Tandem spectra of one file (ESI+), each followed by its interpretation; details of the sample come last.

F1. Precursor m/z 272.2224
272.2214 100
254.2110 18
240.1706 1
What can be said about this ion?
Ion formula C15H30NO3+; adduct and structure open. Confidence 1.00. Elutes at 5.4 min.

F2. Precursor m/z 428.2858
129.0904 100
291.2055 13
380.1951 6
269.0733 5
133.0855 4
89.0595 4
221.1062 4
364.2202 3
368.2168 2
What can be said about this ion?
C19H42NO9+; most likely C19H38O9 as [M+NH4]+. No structure assigned. Confidence 0.98. Elutes at 5.9 min.
Chance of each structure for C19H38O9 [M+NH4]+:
- CCCCC(=O)OCCOCCOCCOCCOCCOCCOCCO, p=0.13
- not listed, p=0.87

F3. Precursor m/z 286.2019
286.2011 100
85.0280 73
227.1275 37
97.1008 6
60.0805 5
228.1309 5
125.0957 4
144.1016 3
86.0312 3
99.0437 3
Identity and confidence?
Ion formula C15H28NO4+; adduct and structure open. Class: Fatty Acyls. Confidence 1.00. Elutes at 5.6 min.

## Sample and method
Source given for the study: environmental samples
Mass spectrometer: LTQ Orbitrap Elite
Study design: Coastal water and aerosol samples were collected near a sewage-polluted river mouth and at a reference site to test whether coastal water pollution transfers to air in sea spray aerosol. Non-targeted LC-MS/MS was used to find chemical links between polluted water and aerosol.
Material: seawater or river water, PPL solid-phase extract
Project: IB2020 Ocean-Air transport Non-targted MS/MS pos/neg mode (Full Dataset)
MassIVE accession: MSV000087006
